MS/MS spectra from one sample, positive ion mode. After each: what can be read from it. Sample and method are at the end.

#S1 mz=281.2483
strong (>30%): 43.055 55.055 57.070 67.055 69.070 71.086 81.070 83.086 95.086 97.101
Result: Ion formula C18H33O2+; adduct and structure open. Class: Fatty Acyls. Estimated probability 1.00.
Peak formulas, by exact mass: 43.055 = C3H7+; 55.055 = C4H7+; 57.070 = C4H9+; 67.055 = C5H7+; 69.070 = C5H9+; 71.086 = C5H11+; 81.070 = C6H9+; 83.086 = C6H11+; 95.086 = C7H11+; 97.101 = C7H13+

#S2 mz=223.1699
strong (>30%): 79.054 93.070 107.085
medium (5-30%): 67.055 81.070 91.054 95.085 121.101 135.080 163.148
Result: Ion formula C14H23O2+; adduct and structure open. Estimated probability 1.00.
Peak formulas, by exact mass: 67.055 = C5H7+; 79.054 = C6H7+; 81.070 = C6H9+; 91.054 = C7H7+; 93.070 = C7H9+; 95.085 = C7H11+; 107.085 = C8H11+; 121.101 = C9H13+; 135.080 = C9H11O+ loss of C5H12O; 163.148 = C12H19+ loss of C2H4O2

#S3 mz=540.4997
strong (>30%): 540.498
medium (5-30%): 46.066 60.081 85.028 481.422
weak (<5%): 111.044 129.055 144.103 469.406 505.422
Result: [M+H]+ of CAR 26:0, C33H65NO4 (rule-based lipid annotation).
Peak formulas, by exact mass: 46.066 = C2H8N+; 60.081 = C3H10N+; 85.028 = C4H5O2+; 111.044 = C6H7O2+; 129.055 = C6H9O3+; 144.103 = C7H14NO2+; 540.498 = C33H66NO4+ precursor

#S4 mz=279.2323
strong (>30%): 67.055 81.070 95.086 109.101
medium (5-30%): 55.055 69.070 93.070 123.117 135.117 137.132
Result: Ion formula C18H31O2+; adduct and structure open. Class: Fatty Acyls. Estimated probability 1.00.
Peak formulas, by exact mass: 55.055 = C4H7+; 67.055 = C5H7+; 69.070 = C5H9+; 81.070 = C6H9+; 93.070 = C7H9+; 95.086 = C7H11+; 109.101 = C8H13+; 123.117 = C9H15+; 135.117 = C10H15+; 137.132 = C10H17+

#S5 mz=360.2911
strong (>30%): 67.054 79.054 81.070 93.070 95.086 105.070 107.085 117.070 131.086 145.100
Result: Ion formula probably C23H38NO2+. Estimated probability 0.81.
Peak formulas, by exact mass: 67.054 = C5H7+; 79.054 = C6H7+; 81.070 = C6H9+; 93.070 = C7H9+; 95.086 = C7H11+; 105.070 = C8H9+; 107.085 = C8H11+; 117.070 = C9H9+; 131.086 = C10H11+; 145.100 = C11H13+

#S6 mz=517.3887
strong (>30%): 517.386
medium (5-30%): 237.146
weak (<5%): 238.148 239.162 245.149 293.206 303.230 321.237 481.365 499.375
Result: No confident match or formula.

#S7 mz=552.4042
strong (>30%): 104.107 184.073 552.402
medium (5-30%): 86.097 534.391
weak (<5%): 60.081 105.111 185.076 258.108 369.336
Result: lysophosphatidylcholine; LPC 20:0; C28H58NO7P; [M+H]+.
Peak formulas, by exact mass: 86.097 = C5H12N+; 104.107 = C5H14NO+; 184.073 = C5H15NO4P+; 534.391 = C28H57NO6P+ loss of H2O; 552.402 = C28H59NO7P+ precursor

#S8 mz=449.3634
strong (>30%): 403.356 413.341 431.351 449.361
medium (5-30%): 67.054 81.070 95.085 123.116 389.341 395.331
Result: Ion formula C28H49O4+; adduct and structure open. Estimated probability 0.92.
Peak formulas, by exact mass: 67.054 = C5H7+; 81.070 = C6H9+; 95.085 = C7H11+; 123.116 = C9H15+; 389.341 = C26H45O2+ loss of C2H4O2; 395.331 = C28H43O+ loss of 3 H2O; 403.356 = C27H47O2+ loss of CH2O2; 413.341 = C28H45O2+ loss of 2 H2O; 431.351 = C28H47O3+ loss of H2O; 449.361 = C28H49O4+ precursor

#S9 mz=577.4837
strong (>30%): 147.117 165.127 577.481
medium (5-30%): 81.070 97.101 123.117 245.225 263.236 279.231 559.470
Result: Ion formula probably C36H65O5+. Estimated probability 0.65.
Peak formulas, by exact mass: 81.070 = C6H9+; 97.101 = C7H13+; 123.117 = C9H15+; 147.117 = C11H15+; 165.127 = C11H17O+; 263.236 = C18H31O+; 279.231 = C18H31O2+; 559.470 = C36H63O4+ loss of H2O; 577.481 = C36H65O5+ precursor

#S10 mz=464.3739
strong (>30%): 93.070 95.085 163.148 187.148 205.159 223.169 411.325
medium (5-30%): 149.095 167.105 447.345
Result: Ion formula probably C28H50NO4+. Estimated probability 0.89.
Peak formulas, by exact mass: 93.070 = C7H9+; 95.085 = C7H11+; 149.095 = C10H13O+; 163.148 = C12H19+; 187.148 = C14H19+; 205.159 = C14H21O+; 223.169 = C14H23O2+; 411.325 = C28H43O2+ loss of 2 H2O + NH3; 447.345 = C28H47O4+ loss of NH3

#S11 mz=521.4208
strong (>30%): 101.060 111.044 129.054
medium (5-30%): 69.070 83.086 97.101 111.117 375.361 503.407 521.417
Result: Ion formula probably C32H57O5+. Another ion of the same compound would help confirm this. Estimated probability 0.85.
Peak formulas, by exact mass: 69.070 = C5H9+; 83.086 = C6H11+; 97.101 = C7H13+; 101.060 = C5H9O2+; 111.044 = C6H7O2+; 111.117 = C8H15+; 129.054 = C6H9O3+; 375.361 = C26H47O+; 503.407 = C32H55O4+ loss of H2O; 521.417 = C32H57O5+ precursor

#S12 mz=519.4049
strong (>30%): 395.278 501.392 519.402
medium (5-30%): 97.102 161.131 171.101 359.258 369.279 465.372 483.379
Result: Ion formula C32H55O5+; adduct and structure open. Estimated probability 0.95.
Peak formulas, by exact mass: 97.102 = C7H13+; 171.101 = C9H15O3+; 359.258 = C23H35O3+; 395.278 = C23H39O5+; 465.372 = C32H49O2+ loss of 3 H2O; 501.392 = C32H53O4+ loss of H2O; 519.402 = C32H55O5+ precursor
Ranked candidates: C=CC=CC(C)C1OC(=O)CCCCC(C)C(O)CC(O)C=CC(C)C(O)C(C)CC(C)CCC(O)C1C as [M+H-H2O]+, p=5%; C=CC=CC(C)C1OC(=O)C=CC=CC(C)C(O)CC(O)CCC(C)CC(C)CC(C)CCC(O)C1C as [M+H]+ (in silico), p=4%; C=CC=CC(C)C1OC(=O)C=CC=CC(C)C(O)CC(O)CCC(C)C(O)C(C)CC(C)CCCC1C as [M+H]+ (in silico), p=3%; something else, p=88%

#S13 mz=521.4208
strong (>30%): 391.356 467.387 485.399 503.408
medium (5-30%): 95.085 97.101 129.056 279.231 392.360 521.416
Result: The ion is best explained as C32H57O5+.
Peak formulas, by exact mass: 95.085 = C7H11+; 97.101 = C7H13+; 279.231 = C18H31O2+; 391.356 = C26H47O2+; 467.387 = C32H51O2+ loss of 3 H2O; 485.399 = C32H53O3+ loss of 2 H2O; 503.408 = C32H55O4+ loss of H2O; 521.416 = C32H57O5+ precursor

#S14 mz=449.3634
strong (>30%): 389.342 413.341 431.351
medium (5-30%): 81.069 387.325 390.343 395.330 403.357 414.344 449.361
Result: Ion formula C28H49O4+; adduct and structure open. Estimated probability 0.97.
Peak formulas, by exact mass: 81.069 = C6H9+; 387.325 = C26H43O2+ loss of C2H6O2; 389.342 = C26H45O2+ loss of C2H4O2; 395.330 = C28H43O+ loss of 3 H2O; 403.357 = C27H47O2+ loss of CH2O2; 413.341 = C28H45O2+ loss of 2 H2O; 431.351 = C28H47O3+ loss of H2O; 449.361 = C28H49O4+ precursor

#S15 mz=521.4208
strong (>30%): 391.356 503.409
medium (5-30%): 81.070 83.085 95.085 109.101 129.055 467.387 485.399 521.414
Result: Precursor ion composition C32H57O5+; no structure assigned.
Peak formulas, by exact mass: 81.070 = C6H9+; 83.085 = C6H11+; 95.085 = C7H11+; 109.101 = C8H13+; 129.055 = C6H9O3+; 391.356 = C26H47O2+; 467.387 = C32H51O2+ loss of 3 H2O; 485.399 = C32H53O3+ loss of 2 H2O; 503.409 = C32H55O4+ loss of H2O; 521.414 = C32H57O5+ precursor

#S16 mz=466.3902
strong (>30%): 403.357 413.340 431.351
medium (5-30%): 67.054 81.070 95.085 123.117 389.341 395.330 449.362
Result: Ion formula C28H52NO4+; adduct and structure open. Estimated probability 0.99.
Peak formulas, by exact mass: 67.054 = C5H7+; 81.070 = C6H9+; 95.085 = C7H11+; 123.117 = C9H15+; 389.341 = C26H45O2+ loss of C2H7NO2; 395.330 = C28H43O+ loss of H9NO3; 403.357 = C27H47O2+ loss of CH5NO2; 413.340 = C28H45O2+ loss of 2 H2O + NH3; 431.351 = C28H47O3+ loss of H2O + NH3; 449.362 = C28H49O4+ loss of NH3

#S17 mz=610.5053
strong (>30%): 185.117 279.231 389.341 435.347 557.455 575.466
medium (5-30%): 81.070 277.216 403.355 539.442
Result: Ion C36H68NO6+, likely [M+NH4]+ of C36H64O6; structure open. Estimated probability 0.97.
Peak formulas, by exact mass: 81.070 = C6H9+; 185.117 = C10H17O3+; 277.216 = C18H29O2+; 279.231 = C18H31O2+; 389.341 = C26H45O2+; 403.355 = C27H47O2+; 435.347 = C27H47O4+; 557.455 = C36H61O4+ loss of 2 H2O + NH3; 575.466 = C36H63O5+ loss of H2O + NH3

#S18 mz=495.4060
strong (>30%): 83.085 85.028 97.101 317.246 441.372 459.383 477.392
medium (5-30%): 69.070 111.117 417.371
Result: Ion formula probably C30H55O5+. Estimated probability 0.78.
Peak formulas, by exact mass: 69.070 = C5H9+; 83.085 = C6H11+; 85.028 = C4H5O2+; 97.101 = C7H13+; 111.117 = C8H15+; 417.371 = C28H49O2+ loss of C2H6O3; 441.372 = C30H49O2+ loss of 3 H2O; 459.383 = C30H51O3+ loss of 2 H2O; 477.392 = C30H53O4+ loss of H2O

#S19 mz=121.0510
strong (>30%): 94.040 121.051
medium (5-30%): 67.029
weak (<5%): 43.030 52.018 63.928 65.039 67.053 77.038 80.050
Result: Putatively Purine (C5H4N4, [M+H]+): c1ncnc2[nH]cnc12. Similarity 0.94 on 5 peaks.
Peak formulas, by exact mass: 52.018 = C3H2N+ loss of C2H3N3; 67.029 = C3H3N2+ loss of C2H2N2; 94.040 = C4H4N3+ loss of HCN; 121.051 = C5H5N4+ precursor

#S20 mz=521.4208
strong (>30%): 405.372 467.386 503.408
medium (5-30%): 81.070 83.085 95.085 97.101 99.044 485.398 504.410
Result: Ion formula probably C32H57O5+. Estimated probability 0.83.
Peak formulas, by exact mass: 81.070 = C6H9+; 83.085 = C6H11+; 95.085 = C7H11+; 97.101 = C7H13+; 99.044 = C5H7O2+; 405.372 = C27H49O2+; 467.386 = C32H51O2+ loss of 3 H2O; 485.398 = C32H53O3+ loss of 2 H2O; 503.408 = C32H55O4+ loss of H2O

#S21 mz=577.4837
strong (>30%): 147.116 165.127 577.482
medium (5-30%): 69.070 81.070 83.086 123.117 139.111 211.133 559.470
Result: Ion formula probably C36H65O5+. Estimated probability 0.65.
Peak formulas, by exact mass: 69.070 = C5H9+; 81.070 = C6H9+; 83.086 = C6H11+; 123.117 = C9H15+; 139.111 = C9H15O+; 147.116 = C11H15+; 165.127 = C11H17O+; 211.133 = C12H19O3+; 559.470 = C36H63O4+ loss of H2O; 577.482 = C36H65O5+ precursor

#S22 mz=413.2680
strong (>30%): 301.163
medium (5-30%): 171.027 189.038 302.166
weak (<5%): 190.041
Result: Unassigned.

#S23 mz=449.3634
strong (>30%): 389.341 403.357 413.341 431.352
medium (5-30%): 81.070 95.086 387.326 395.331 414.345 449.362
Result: Ion formula C28H49O4+; adduct and structure open. Estimated probability 0.97.
Peak formulas, by exact mass: 81.070 = C6H9+; 95.086 = C7H11+; 387.326 = C26H43O2+ loss of C2H6O2; 389.341 = C26H45O2+ loss of C2H4O2; 395.331 = C28H43O+ loss of 3 H2O; 403.357 = C27H47O2+ loss of CH2O2; 413.341 = C28H45O2+ loss of 2 H2O; 431.352 = C28H47O3+ loss of H2O; 449.362 = C28H49O4+ precursor

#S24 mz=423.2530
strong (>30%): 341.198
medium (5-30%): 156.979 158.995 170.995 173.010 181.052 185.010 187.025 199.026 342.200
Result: Not annotated.

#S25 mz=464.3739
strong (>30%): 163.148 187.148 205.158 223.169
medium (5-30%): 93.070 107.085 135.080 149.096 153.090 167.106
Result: Ion formula probably C28H50NO4+. Estimated probability 0.89.
Peak formulas, by exact mass: 93.070 = C7H9+; 107.085 = C8H11+; 135.080 = C9H11O+; 149.096 = C10H13O+; 153.090 = C9H13O2+; 163.148 = C12H19+; 167.106 = C10H15O2+; 187.148 = C14H19+; 205.158 = C14H21O+; 223.169 = C14H23O2+

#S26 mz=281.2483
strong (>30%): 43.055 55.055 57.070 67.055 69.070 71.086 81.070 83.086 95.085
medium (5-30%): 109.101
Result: Ion formula C18H33O2+; adduct and structure open. Class: Fatty Acyls. Estimated probability 1.00.
Peak formulas, by exact mass: 43.055 = C3H7+; 55.055 = C4H7+; 57.070 = C4H9+; 67.055 = C5H7+; 69.070 = C5H9+; 71.086 = C5H11+; 81.070 = C6H9+; 83.086 = C6H11+; 95.085 = C7H11+; 109.101 = C8H13+

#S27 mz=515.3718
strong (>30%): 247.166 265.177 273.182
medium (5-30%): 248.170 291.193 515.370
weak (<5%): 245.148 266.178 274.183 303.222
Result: Not annotated.

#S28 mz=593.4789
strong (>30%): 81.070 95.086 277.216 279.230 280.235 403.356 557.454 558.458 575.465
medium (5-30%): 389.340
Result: Ion formula C36H65O6+; adduct and structure open. Estimated probability 0.91.
Peak formulas, by exact mass: 81.070 = C6H9+; 95.086 = C7H11+; 277.216 = C18H29O2+; 389.340 = C26H45O2+; 403.356 = C27H47O2+; 557.454 = C36H61O4+ loss of 2 H2O; 575.465 = C36H63O5+ loss of H2O

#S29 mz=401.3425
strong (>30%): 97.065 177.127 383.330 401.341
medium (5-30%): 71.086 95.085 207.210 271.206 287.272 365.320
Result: Tentative: 7-alpha-hydroxy-4-cholesten-3-one (C27H44O2, [M+H]+), CC(C)CCCC(C)C1CCC2C3C(O)CC4=CC(=O)CCC4(C)C3CCC12C, or a close isomer. The isomer 7alpha-Hydroxy-4-cholesten-3-one (CC(C)CCCC(C)C1CCC2C3C(O)C=C4CC(=O)CCC4(C)C3CCC12C) fits about as well. Compound class: Lipids and lipid-like molecules / Steroids and steroid derivatives.
Peak formulas, by exact mass: 71.086 = C5H11+; 95.085 = C7H11+; 97.065 = C6H9O+; 177.127 = C12H17O+; 207.210 = C15H27+; 271.206 = C19H27O+; 287.272 = C21H35+; 365.320 = C27H41+ loss of 2 H2O; 383.330 = C27H43O+ loss of H2O; 401.341 = C27H45O2+ precursor

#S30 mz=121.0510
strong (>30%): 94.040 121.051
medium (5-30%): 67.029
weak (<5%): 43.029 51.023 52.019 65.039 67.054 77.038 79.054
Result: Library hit: Purine; C5H4N4; [M+H]+; c1ncc2nc[nH]c2n1. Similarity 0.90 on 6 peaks.
Peak formulas, by exact mass: 52.019 = C3H2N+ loss of C2H3N3; 67.029 = C3H3N2+ loss of C2H2N2; 94.040 = C4H4N3+ loss of HCN; 121.051 = C5H5N4+ precursor

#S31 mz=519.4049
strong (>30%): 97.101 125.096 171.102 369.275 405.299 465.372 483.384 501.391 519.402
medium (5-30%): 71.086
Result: Ion formula probably C32H55O5+. Estimated probability 0.69.
Peak formulas, by exact mass: 71.086 = C5H11+; 97.101 = C7H13+; 125.096 = C8H13O+; 171.102 = C9H15O3+; 405.299 = C25H41O4+; 465.372 = C32H49O2+ loss of 3 H2O; 483.384 = C32H51O3+ loss of 2 H2O; 501.391 = C32H53O4+ loss of H2O; 519.402 = C32H55O5+ precursor

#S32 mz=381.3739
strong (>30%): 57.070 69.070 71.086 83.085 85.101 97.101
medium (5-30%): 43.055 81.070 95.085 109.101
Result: Ion C25H49O2+, likely [M+H]+ of C25H48O2; structure open. Estimated probability 0.73.
Peak formulas, by exact mass: 43.055 = C3H7+; 57.070 = C4H9+; 69.070 = C5H9+; 71.086 = C5H11+; 81.070 = C6H9+; 83.085 = C6H11+; 85.101 = C6H13+; 95.085 = C7H11+; 97.101 = C7H13+; 109.101 = C8H13+

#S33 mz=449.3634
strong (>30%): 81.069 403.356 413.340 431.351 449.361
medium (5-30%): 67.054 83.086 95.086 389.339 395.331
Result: Ion formula C28H49O4+; adduct and structure open. Estimated probability 0.94.
Peak formulas, by exact mass: 67.054 = C5H7+; 81.069 = C6H9+; 83.086 = C6H11+; 95.086 = C7H11+; 389.339 = C26H45O2+ loss of C2H4O2; 395.331 = C28H43O+ loss of 3 H2O; 403.356 = C27H47O2+ loss of CH2O2; 413.340 = C28H45O2+ loss of 2 H2O; 431.351 = C28H47O3+ loss of H2O; 449.361 = C28H49O4+ precursor

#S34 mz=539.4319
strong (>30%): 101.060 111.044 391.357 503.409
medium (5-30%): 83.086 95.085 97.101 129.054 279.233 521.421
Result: Ion formula probably C32H59O6+. Estimated probability 0.89.
Peak formulas, by exact mass: 83.086 = C6H11+; 95.085 = C7H11+; 97.101 = C7H13+; 101.060 = C5H9O2+; 111.044 = C6H7O2+; 129.054 = C6H9O3+; 391.357 = C26H47O2+; 503.409 = C32H55O4+ loss of 2 H2O; 521.421 = C32H57O5+ loss of H2O

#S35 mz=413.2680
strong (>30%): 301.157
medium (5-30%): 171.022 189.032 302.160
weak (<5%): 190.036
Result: No confident match or formula.

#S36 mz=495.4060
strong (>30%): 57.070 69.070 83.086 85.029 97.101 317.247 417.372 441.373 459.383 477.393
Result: Ion formula probably C30H55O5+. Estimated probability 0.78.
Peak formulas, by exact mass: 57.070 = C4H9+; 69.070 = C5H9+; 83.086 = C6H11+; 85.029 = C4H5O2+; 97.101 = C7H13+; 417.372 = C28H49O2+ loss of C2H6O3; 441.373 = C30H49O2+ loss of 3 H2O; 459.383 = C30H51O3+ loss of 2 H2O; 477.393 = C30H53O4+ loss of H2O

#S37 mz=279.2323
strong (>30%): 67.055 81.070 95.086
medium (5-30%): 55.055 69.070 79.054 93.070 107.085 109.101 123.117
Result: Ion formula C18H31O2+; adduct and structure open. Class: Fatty Acyls. Estimated probability 1.00.
Peak formulas, by exact mass: 55.055 = C4H7+; 67.055 = C5H7+; 69.070 = C5H9+; 79.054 = C6H7+; 81.070 = C6H9+; 93.070 = C7H9+; 95.086 = C7H11+; 107.085 = C8H11+; 109.101 = C8H13+; 123.117 = C9H15+

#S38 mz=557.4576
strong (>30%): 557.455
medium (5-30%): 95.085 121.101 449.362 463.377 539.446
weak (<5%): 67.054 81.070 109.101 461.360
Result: Ion formula probably C36H61O4+. Estimated probability 0.89.
Peak formulas, by exact mass: 67.054 = C5H7+; 81.070 = C6H9+; 95.085 = C7H11+; 109.101 = C8H13+; 121.101 = C9H13+; 449.362 = C28H49O4+; 461.360 = C29H49O4+ loss of C7H12; 463.377 = C29H51O4+ loss of C7H10; 539.446 = C36H59O3+ loss of H2O; 557.455 = C36H61O4+ precursor

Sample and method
Sample origin: Homo sapiens
Acquired on: 6545 Q-TOF LC/MS
Dose: 15 uL injection
Dataset: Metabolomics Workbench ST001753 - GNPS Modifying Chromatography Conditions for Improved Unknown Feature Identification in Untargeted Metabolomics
